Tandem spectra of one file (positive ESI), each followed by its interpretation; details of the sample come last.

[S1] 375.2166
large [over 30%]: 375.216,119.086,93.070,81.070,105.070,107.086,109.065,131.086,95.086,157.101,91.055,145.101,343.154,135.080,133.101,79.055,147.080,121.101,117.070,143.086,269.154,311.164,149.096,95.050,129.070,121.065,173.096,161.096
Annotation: Ion formula C22H31O5+; adduct and structure open. Confidence 1.00. RT = 574 s.
Fragment ions: 79.055: C6H7+; 81.070: C6H9+; 91.055: C7H7+; 93.070: C7H9+; 95.050: C6H7O+; 95.086: C7H11+; 105.070: C8H9+; 107.086: C8H11+; 109.065: C7H9O+; 117.070: C9H9+; 119.086: C9H11+; 121.065: C8H9O+; 129.070: C10H9+; 143.086: C11H11+; 147.080: C10H11O+; 157.101: C12H13+; 161.096: C11H13O+; 173.096: C12H13O+; 269.154: C18H21O2+; 311.164: C20H23O3+ loss of C2H8O2; 375.216: C22H31O5+ (precursor)

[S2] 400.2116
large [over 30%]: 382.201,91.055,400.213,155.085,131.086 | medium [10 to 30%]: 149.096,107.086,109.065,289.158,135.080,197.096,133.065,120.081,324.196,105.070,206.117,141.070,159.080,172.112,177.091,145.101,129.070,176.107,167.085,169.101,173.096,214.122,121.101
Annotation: Ion formula C23H30NO5+; adduct and structure open. Confidence 0.99. RT = 574 s.
Fragment ions: 91.055: C7H7+; 105.070: C8H9+; 107.086: C8H11+; 109.065: C7H9O+; 120.081: C8H10N+; 129.070: C10H9+; 133.065: C9H9O+; 141.070: C11H9+; 155.085: C12H11+; 159.080: C11H11O+; 167.085: C13H11+; 169.101: C13H13+; 172.112: C12H14N+; 173.096: C12H13O+; 176.107: C11H14NO+; 177.091: C11H13O2+; 197.096: C14H13O+; 206.117: C12H16NO2+; 214.122: C14H16NO+; 289.158: C21H21O+; 324.196: C21H26NO2+ loss of C2H4O3; 382.201: C23H28NO4+ loss of H2O; 400.213: C23H30NO5+ (precursor)

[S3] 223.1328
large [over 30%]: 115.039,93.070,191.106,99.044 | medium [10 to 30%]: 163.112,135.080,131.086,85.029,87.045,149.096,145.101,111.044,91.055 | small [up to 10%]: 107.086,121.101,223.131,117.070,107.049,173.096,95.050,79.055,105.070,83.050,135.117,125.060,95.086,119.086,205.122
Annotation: Ion formula C13H19O3+; adduct and structure open. Confidence 1.00. RT = 574 s.
Fragment ions: 79.055: C6H7+; 83.050: C5H7O+; 85.029: C4H5O2+; 87.045: C4H7O2+; 91.055: C7H7+; 93.070: C7H9+; 95.050: C6H7O+; 95.086: C7H11+; 99.044: C5H7O2+; 105.070: C8H9+; 107.049: C7H7O+; 107.086: C8H11+; 111.044: C6H7O2+; 115.039: C5H7O3+; 117.070: C9H9+; 125.060: C7H9O2+ loss of C6H10O; 135.117: C10H15+ loss of C3H4O3; 163.112: C11H15O+ loss of C2H4O2; 173.096: C12H13O+ loss of CH6O2; 191.106: C12H15O2+ loss of CH4O; 223.131: C13H19O3+ (precursor)

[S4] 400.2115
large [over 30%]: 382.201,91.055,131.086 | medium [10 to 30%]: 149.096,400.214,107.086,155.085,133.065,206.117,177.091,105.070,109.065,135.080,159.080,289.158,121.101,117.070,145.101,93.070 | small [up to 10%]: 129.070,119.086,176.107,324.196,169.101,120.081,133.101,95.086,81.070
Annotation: Ion formula C23H30NO5+; adduct and structure open. Confidence 0.99. RT = 581 s.
Fragment ions: 81.070: C6H9+; 91.055: C7H7+; 93.070: C7H9+; 95.086: C7H11+; 105.070: C8H9+; 107.086: C8H11+; 109.065: C7H9O+; 117.070: C9H9+; 119.086: C9H11+; 120.081: C8H10N+; 129.070: C10H9+; 133.065: C9H9O+; 155.085: C12H11+; 159.080: C11H11O+; 169.101: C13H13+; 176.107: C11H14NO+; 177.091: C11H13O2+; 206.117: C12H16NO2+; 324.196: C21H26NO2+ loss of C2H4O3; 382.201: C23H28NO4+ loss of H2O; 400.214: C23H30NO5+ (precursor)

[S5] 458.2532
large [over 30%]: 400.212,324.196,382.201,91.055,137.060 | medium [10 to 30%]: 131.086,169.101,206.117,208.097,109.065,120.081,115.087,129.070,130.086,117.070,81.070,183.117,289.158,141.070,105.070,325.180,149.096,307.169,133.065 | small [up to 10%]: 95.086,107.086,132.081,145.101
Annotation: Ion formula C26H36NO6+; adduct and structure open. Confidence 0.93. RT = 580 s.
Fragment ions: 81.070: C6H9+; 91.055: C7H7+; 95.086: C7H11+; 105.070: C8H9+; 107.086: C8H11+; 109.065: C7H9O+; 117.070: C9H9+; 120.081: C8H10N+; 129.070: C10H9+; 130.086: C6H12NO2+; 132.081: C9H10N+; 133.065: C9H9O+; 137.060: C8H9O2+; 141.070: C11H9+; 169.101: C13H13+; 183.117: C14H15+; 206.117: C12H16NO2+; 208.097: C11H14NO3+; 307.169: C21H23O2+; 324.196: C21H26NO2+; 325.180: C21H25O3+; 382.201: C23H28NO4+ loss of C3H8O2; 400.212: C23H30NO5+ loss of C3H6O

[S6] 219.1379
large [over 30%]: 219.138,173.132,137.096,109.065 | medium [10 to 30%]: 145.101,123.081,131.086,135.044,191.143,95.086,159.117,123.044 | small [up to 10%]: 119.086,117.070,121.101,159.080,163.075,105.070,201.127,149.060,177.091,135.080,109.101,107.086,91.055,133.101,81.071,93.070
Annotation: Ion formula C14H19O2+; adduct and structure open. Confidence 0.99. RT = 574 s.
Fragment ions: 81.071: C6H9+; 91.055: C7H7+; 93.070: C7H9+; 95.086: C7H11+; 105.070: C8H9+; 107.086: C8H11+; 109.065: C7H9O+; 109.101: C8H13+; 117.070: C9H9+; 119.086: C9H11+; 123.044: C7H7O2+ loss of C7H12; 135.044: C8H7O2+ loss of C6H12; 137.096: C9H13O+ loss of C5H6O; 149.060: C9H9O2+ loss of C5H10; 159.080: C11H11O+ loss of C3H8O; 159.117: C12H15+ loss of C2H4O2; 163.075: C10H11O2+ loss of C4H8; 173.132: C13H17+ loss of CH2O2; 177.091: C11H13O2+ loss of C3H6; 191.143: C13H19O+ loss of CO; 201.127: C14H17O+ loss of H2O; 219.138: C14H19O2+ (precursor)

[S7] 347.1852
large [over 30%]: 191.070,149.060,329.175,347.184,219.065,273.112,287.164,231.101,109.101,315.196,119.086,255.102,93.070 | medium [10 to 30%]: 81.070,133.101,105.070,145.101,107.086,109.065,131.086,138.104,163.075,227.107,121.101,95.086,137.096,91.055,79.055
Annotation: Ion formula C20H27O5+; adduct and structure open. Confidence 0.99. RT = 571 s.
Fragment ions: 79.055: C6H7+; 81.070: C6H9+; 91.055: C7H7+; 93.070: C7H9+; 95.086: C7H11+; 105.070: C8H9+; 107.086: C8H11+; 109.065: C7H9O+; 109.101: C8H13+; 119.086: C9H11+; 137.096: C9H13O+; 149.060: C9H9O2+; 163.075: C10H11O2+; 191.070: C11H11O3+; 219.065: C12H11O4+; 227.107: C15H15O2+; 231.101: C14H15O3+; 273.112: C16H17O4+ loss of C4H10O; 287.164: C18H23O3+ loss of C2H4O2; 329.175: C20H25O4+ loss of H2O; 347.184: C20H27O5+ (precursor)

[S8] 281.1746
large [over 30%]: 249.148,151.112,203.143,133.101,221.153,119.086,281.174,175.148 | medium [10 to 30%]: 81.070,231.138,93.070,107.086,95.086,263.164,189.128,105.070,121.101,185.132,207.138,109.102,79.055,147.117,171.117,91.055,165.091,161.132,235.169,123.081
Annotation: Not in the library, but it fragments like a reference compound (COC(=O)C1=CC(O)C23OOC1CC2(C)CCC3C(C)C) offset by -15.9949 = -O. That gives C16H24O4 ([M+H]+). The link is tentative. RT = 572 s.
Fragment ions: 81.070: C6H9+; 91.055: C7H7+; 93.070: C7H9+; 95.086: C7H11+; 105.070: C8H9+; 107.086: C8H11+; 119.086: C9H11+; 147.117: C11H15+; 161.132: C12H17+; 171.117: C13H15+; 175.148: C13H19+; 185.132: C14H17+ loss of C2H8O4; 189.128: C13H17O+ loss of C3H8O3; 203.143: C14H19O+ loss of C2H6O3; 207.138: C13H19O2+ loss of C3H6O2; 231.138: C15H19O2+ loss of CH6O2; 249.148: C15H21O3+ loss of CH4O; 263.164: C16H23O3+ loss of H2O; 281.174: C16H25O4+ (precursor)

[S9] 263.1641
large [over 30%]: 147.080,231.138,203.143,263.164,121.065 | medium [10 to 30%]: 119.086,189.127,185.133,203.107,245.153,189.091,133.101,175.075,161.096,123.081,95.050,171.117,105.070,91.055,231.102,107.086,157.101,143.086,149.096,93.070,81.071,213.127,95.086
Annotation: Ion formula C16H23O3+; adduct and structure open. Confidence 1.00. RT = 573 s.
Fragment ions: 81.071: C6H9+; 91.055: C7H7+; 93.070: C7H9+; 95.050: C6H7O+; 95.086: C7H11+; 105.070: C8H9+; 107.086: C8H11+; 119.086: C9H11+; 121.065: C8H9O+; 143.086: C11H11+; 147.080: C10H11O+; 157.101: C12H13+; 161.096: C11H13O+; 171.117: C13H15+ loss of C3H8O3; 175.075: C11H11O2+ loss of C5H12O; 185.133: C14H17+ loss of C2H6O3; 189.091: C12H13O2+ loss of C4H10O; 189.127: C13H17O+ loss of C3H6O2; 203.107: C13H15O2+ loss of C3H8O; 203.143: C14H19O+ loss of C2H4O2; 213.127: C15H17O+ loss of CH6O2; 231.138: C15H19O2+ loss of CH4O; 245.153: C16H21O2+ loss of H2O; 263.164: C16H23O3+ (precursor)

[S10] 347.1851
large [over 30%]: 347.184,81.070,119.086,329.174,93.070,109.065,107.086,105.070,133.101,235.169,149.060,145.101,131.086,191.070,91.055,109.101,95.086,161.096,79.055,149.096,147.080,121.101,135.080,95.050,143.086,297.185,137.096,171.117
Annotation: Level 3: related to the [M+H]+ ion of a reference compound, CC(=O)OCC(=CC(=O)O)CCC1=C(C)CC(=O)C2C(C)(C)CCCC12C, with -C2H6 (-30.0470 Da). That gives C20H26O5 ([M+H]+). The link is tentative. RT = 577 s.
Fragment ions: 79.055: C6H7+; 81.070: C6H9+; 91.055: C7H7+; 93.070: C7H9+; 95.050: C6H7O+; 95.086: C7H11+; 105.070: C8H9+; 107.086: C8H11+; 109.065: C7H9O+; 109.101: C8H13+; 119.086: C9H11+; 137.096: C9H13O+; 143.086: C11H11+; 147.080: C10H11O+; 161.096: C11H13O+; 171.117: C13H15+; 347.184: C20H27O5+ (precursor)

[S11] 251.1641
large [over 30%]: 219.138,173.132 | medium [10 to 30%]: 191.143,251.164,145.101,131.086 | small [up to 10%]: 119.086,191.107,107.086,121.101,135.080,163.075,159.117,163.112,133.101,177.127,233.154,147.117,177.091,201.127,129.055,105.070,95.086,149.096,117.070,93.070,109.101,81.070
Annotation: C15H23O3+; most likely C15H22O3 as [M+H]+. No structure assigned. Confidence 0.94. RT = 579 s.
Candidates for C15H22O3 [M+H]+, with the chance of each: 0.06 C=C1C2CCC(C)(C)C1CCC(=O)C2C(=O)OC; 0.04 3-(2-adamantyl)-2-(methoxymethyl)prop-2-enoic acid, COCC(=CC1C2CC3CC(C2)CC1C3)C(=O)O; 0.90 none of these
Fragment ions: 119.086: C9H11+; 173.132: C13H17+ loss of C2H6O3; 191.107: C12H15O2+ loss of C3H8O; 191.143: C13H19O+ loss of C2H4O2; 219.138: C14H19O2+ loss of CH4O; 251.164: C15H23O3+ (precursor)

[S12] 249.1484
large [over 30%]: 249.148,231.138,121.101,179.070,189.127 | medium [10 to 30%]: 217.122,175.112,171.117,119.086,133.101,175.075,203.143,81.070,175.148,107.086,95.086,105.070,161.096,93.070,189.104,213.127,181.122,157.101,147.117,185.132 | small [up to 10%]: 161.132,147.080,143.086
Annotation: C15H21O3+; most likely C15H20O3 as [M+H]+. No structure assigned. Confidence 0.73. RT = 580 s.
Fragment ions: 81.070: C6H9+; 93.070: C7H9+; 95.086: C7H11+; 105.070: C8H9+; 107.086: C8H11+; 119.086: C9H11+; 143.086: C11H11+; 147.080: C10H11O+; 147.117: C11H15+; 157.101: C12H13+ loss of C3H8O3; 161.096: C11H13O+ loss of C4H8O2; 161.132: C12H17+ loss of C3H4O3; 171.117: C13H15+ loss of C2H6O3; 175.075: C11H11O2+ loss of C4H10O; 175.112: C12H15O+ loss of C3H6O2; 175.148: C13H19+ loss of C2H2O3; 179.070: C10H11O3+ loss of C5H10; 181.122: C11H17O2+ loss of C4H4O; 185.132: C14H17+ loss of CH2O2 + H2O; 189.127: C13H17O+ loss of C2H4O2; 203.143: C14H19O+ loss of CH2O2; 213.127: C15H17O+ loss of 2 H2O; 217.122: C14H17O2+ loss of CH4O; 231.138: C15H19O2+ loss of H2O; 249.148: C15H21O3+ (precursor)

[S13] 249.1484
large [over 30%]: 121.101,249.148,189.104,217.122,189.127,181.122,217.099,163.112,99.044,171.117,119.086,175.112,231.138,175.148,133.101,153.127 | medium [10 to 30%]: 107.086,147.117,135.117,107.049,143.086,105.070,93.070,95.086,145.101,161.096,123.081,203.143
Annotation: Ion formula C15H21O3+; adduct and structure open. Confidence 1.00. RT = 575 s.
Fragment ions: 93.070: C7H9+; 95.086: C7H11+; 99.044: C5H7O2+; 105.070: C8H9+; 107.049: C7H7O+; 107.086: C8H11+; 119.086: C9H11+; 135.117: C10H15+; 143.086: C11H11+; 147.117: C11H15+; 153.127: C10H17O+ loss of C5H4O2; 161.096: C11H13O+ loss of C4H8O2; 163.112: C11H15O+ loss of C4H6O2; 171.117: C13H15+ loss of C2H6O3; 175.112: C12H15O+ loss of C3H6O2; 175.148: C13H19+ loss of C2H2O3; 181.122: C11H17O2+ loss of C4H4O; 189.127: C13H17O+ loss of C2H4O2; 203.143: C14H19O+ loss of CH2O2; 217.122: C14H17O2+ loss of CH4O; 231.138: C15H19O2+ loss of H2O; 249.148: C15H21O3+ (precursor)

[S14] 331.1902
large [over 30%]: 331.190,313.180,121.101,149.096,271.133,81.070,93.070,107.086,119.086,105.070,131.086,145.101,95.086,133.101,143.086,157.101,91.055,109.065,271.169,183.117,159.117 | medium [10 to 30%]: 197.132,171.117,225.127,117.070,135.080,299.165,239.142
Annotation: Ion formula C20H27O4+; adduct and structure open. Confidence 1.00. RT = 579 s.
Fragment ions: 81.070: C6H9+; 91.055: C7H7+; 93.070: C7H9+; 95.086: C7H11+; 105.070: C8H9+; 107.086: C8H11+; 109.065: C7H9O+; 117.070: C9H9+; 119.086: C9H11+; 143.086: C11H11+; 157.101: C12H13+; 159.117: C12H15+; 171.117: C13H15+; 183.117: C14H15+; 197.132: C15H17+; 225.127: C16H17O+; 271.133: C17H19O3+ loss of C3H8O; 271.169: C18H23O2+ loss of C2H4O2; 299.165: C19H23O3+ loss of CH4O; 313.180: C20H25O3+ loss of H2O; 331.190: C20H27O4+ (precursor)

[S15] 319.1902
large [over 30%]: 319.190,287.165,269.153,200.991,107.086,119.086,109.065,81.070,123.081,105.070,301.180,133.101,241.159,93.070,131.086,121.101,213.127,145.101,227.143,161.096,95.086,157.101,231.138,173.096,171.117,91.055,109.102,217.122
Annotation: Ion formula C19H27O4+; adduct and structure open. Confidence 1.00. RT = 576 s.
Fragment ions: 81.070: C6H9+; 91.055: C7H7+; 93.070: C7H9+; 95.086: C7H11+; 105.070: C8H9+; 107.086: C8H11+; 109.065: C7H9O+; 109.102: C8H13+; 119.086: C9H11+; 157.101: C12H13+; 161.096: C11H13O+; 171.117: C13H15+; 173.096: C12H13O+; 213.127: C15H17O+; 217.122: C14H17O2+; 227.143: C16H19O+ loss of C3H8O3; 231.138: C15H19O2+ loss of C4H8O2; 241.159: C17H21O+ loss of C2H6O3; 269.153: C18H21O2+ loss of CH6O2; 287.165: C18H23O3+ loss of CH4O; 301.180: C19H25O3+ loss of H2O; 319.190: C19H27O4+ (precursor)

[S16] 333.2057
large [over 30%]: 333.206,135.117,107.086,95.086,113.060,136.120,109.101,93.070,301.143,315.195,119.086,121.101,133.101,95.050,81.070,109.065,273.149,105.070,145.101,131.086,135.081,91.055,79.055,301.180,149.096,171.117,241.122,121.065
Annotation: Ion formula C20H29O4+; adduct and structure open. Confidence 1.00. RT = 575 s.
Fragment ions: 79.055: C6H7+; 81.070: C6H9+; 91.055: C7H7+; 93.070: C7H9+; 95.050: C6H7O+; 95.086: C7H11+; 105.070: C8H9+; 107.086: C8H11+; 109.065: C7H9O+; 109.101: C8H13+; 113.060: C6H9O2+; 119.086: C9H11+; 121.065: C8H9O+; 135.117: C10H15+; 171.117: C13H15+; 273.149: C17H21O3+ loss of C3H8O; 301.180: C19H25O3+ loss of CH4O; 315.195: C20H27O3+ loss of H2O; 333.206: C20H29O4+ (precursor)

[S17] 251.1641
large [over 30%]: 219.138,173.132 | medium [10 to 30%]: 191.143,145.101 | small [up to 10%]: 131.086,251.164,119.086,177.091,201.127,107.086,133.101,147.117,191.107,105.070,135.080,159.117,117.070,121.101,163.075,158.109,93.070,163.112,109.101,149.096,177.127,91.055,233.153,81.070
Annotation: C15H23O3+; most likely C15H22O3 as [M+H]+. No structure assigned. Confidence 0.96. RT = 573 s.
Candidates for C15H22O3 [M+H]+, with the chance of each: 0.06 C=C1C2CCC(C)(C)C1CCC(=O)C2C(=O)OC; 0.04 3-(2-adamantyl)-2-(methoxymethyl)prop-2-enoic acid, COCC(=CC1C2CC3CC(C2)CC1C3)C(=O)O; 0.90 none of these
Fragment ions: 173.132: C13H17+ loss of C2H6O3; 191.143: C13H19O+ loss of C2H4O2; 219.138: C14H19O2+ loss of CH4O; 251.164: C15H23O3+ (precursor)

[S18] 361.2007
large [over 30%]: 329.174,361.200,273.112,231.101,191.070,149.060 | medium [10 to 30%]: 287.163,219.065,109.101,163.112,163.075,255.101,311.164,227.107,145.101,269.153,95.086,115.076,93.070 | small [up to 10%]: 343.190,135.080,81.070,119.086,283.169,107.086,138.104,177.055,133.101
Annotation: Ion formula C21H29O5+; adduct and structure open. Confidence 1.00. RT = 576 s.
Fragment ions: 81.070: C6H9+; 93.070: C7H9+; 95.086: C7H11+; 107.086: C8H11+; 109.101: C8H13+; 115.076: C6H11O2+; 119.086: C9H11+; 149.060: C9H9O2+; 163.075: C10H11O2+; 163.112: C11H15O+; 177.055: C10H9O3+; 191.070: C11H11O3+; 219.065: C12H11O4+; 227.107: C15H15O2+; 231.101: C14H15O3+; 269.153: C18H21O2+ loss of C3H8O3; 273.112: C16H17O4+ loss of C5H12O; 283.169: C19H23O2+ loss of C2H6O3; 287.163: C18H23O3+ loss of C3H6O2; 311.164: C20H23O3+ loss of CH6O2; 329.174: C20H25O4+ loss of CH4O; 343.190: C21H27O4+ loss of H2O; 361.200: C21H29O5+ (precursor)

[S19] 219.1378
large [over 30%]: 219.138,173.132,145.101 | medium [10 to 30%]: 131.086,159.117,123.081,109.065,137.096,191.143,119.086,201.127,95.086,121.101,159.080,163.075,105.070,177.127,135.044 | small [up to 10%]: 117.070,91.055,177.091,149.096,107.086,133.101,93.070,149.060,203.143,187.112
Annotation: Ion formula C14H19O2+; adduct and structure open. Confidence 1.00. RT = 580 s.
Fragment ions: 91.055: C7H7+; 93.070: C7H9+; 95.086: C7H11+; 105.070: C8H9+; 107.086: C8H11+; 109.065: C7H9O+; 117.070: C9H9+; 119.086: C9H11+; 135.044: C8H7O2+ loss of C6H12; 137.096: C9H13O+ loss of C5H6O; 149.060: C9H9O2+ loss of C5H10; 159.080: C11H11O+ loss of C3H8O; 159.117: C12H15+ loss of C2H4O2; 163.075: C10H11O2+ loss of C4H8; 173.132: C13H17+ loss of CH2O2; 177.091: C11H13O2+ loss of C3H6; 177.127: C12H17O+ loss of C2H2O; 187.112: C13H15O+ loss of CH4O; 191.143: C13H19O+ loss of CO; 201.127: C14H17O+ loss of H2O; 219.138: C14H19O2+ (precursor)

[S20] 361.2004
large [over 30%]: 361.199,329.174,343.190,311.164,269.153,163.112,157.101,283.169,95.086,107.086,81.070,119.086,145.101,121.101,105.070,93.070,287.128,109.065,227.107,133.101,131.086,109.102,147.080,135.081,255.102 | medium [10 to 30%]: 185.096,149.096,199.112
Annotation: Ion formula C21H29O5+; adduct and structure open. Confidence 1.00. RT = 571 s.
Fragment ions: 81.070: C6H9+; 93.070: C7H9+; 95.086: C7H11+; 105.070: C8H9+; 107.086: C8H11+; 109.065: C7H9O+; 109.102: C8H13+; 119.086: C9H11+; 147.080: C10H11O+; 157.101: C12H13+; 163.112: C11H15O+; 185.096: C13H13O+; 199.112: C14H15O+; 227.107: C15H15O2+; 269.153: C18H21O2+ loss of C3H8O3; 283.169: C19H23O2+ loss of C2H6O3; 287.128: C17H19O4+ loss of C4H10O; 311.164: C20H23O3+ loss of CH6O2; 329.174: C20H25O4+ loss of CH4O; 343.190: C21H27O4+ loss of H2O; 361.199: C21H29O5+ (precursor)

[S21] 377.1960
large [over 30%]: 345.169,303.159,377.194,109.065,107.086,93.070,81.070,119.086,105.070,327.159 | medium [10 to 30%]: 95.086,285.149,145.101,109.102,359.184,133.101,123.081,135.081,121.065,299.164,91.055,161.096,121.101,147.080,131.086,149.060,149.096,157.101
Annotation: C21H29O6+; most likely C21H28O6 as [M+H]+. No structure assigned. Confidence 0.84. RT = 571 s.
Fragment ions: 81.070: C6H9+; 91.055: C7H7+; 93.070: C7H9+; 95.086: C7H11+; 105.070: C8H9+; 107.086: C8H11+; 109.065: C7H9O+; 109.102: C8H13+; 119.086: C9H11+; 121.065: C8H9O+; 147.080: C10H11O+; 149.060: C9H9O2+; 157.101: C12H13+; 161.096: C11H13O+; 285.149: C18H21O3+ loss of C3H8O3; 299.164: C19H23O3+ loss of C2H6O3; 303.159: C18H23O4+ loss of C3H6O2; 327.159: C20H23O4+ loss of CH6O2; 345.169: C20H25O5+ loss of CH4O; 359.184: C21H27O5+ loss of H2O; 377.194: C21H29O6+ (precursor)

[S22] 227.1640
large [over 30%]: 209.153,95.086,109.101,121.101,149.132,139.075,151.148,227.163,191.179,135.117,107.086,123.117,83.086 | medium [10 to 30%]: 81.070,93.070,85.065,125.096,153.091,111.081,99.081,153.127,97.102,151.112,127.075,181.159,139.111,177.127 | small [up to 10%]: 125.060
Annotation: Ion formula C13H23O3+; adduct and structure open. Confidence 1.00. RT = 579 s.
Fragment ions: 81.070: C6H9+; 83.086: C6H11+; 85.065: C5H9O+; 93.070: C7H9+; 95.086: C7H11+; 97.102: C7H13+; 99.081: C6H11O+; 107.086: C8H11+; 109.101: C8H13+; 111.081: C7H11O+; 123.117: C9H15+; 125.060: C7H9O2+; 125.096: C8H13O+; 127.075: C7H11O2+; 135.117: C10H15+ loss of C3H8O3; 139.075: C8H11O2+ loss of C5H12O; 139.111: C9H15O+ loss of C4H8O2; 149.132: C11H17+ loss of C2H6O3; 151.112: C10H15O+ loss of C3H8O2; 151.148: C11H19+ loss of C2H4O3; 153.091: C9H13O2+ loss of C4H10O; 153.127: C10H17O+ loss of C3H6O2; 177.127: C12H17O+ loss of CH6O2; 181.159: C12H21O+ loss of CH2O2; 209.153: C13H21O2+ loss of H2O; 227.163: C13H23O3+ (precursor)

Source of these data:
Source given for the study: environmental samples
Mass spectrometer: Q Exactive
Sample: extract: PPL solid-phase extraction; material: seawater dissolved organic matter
Title: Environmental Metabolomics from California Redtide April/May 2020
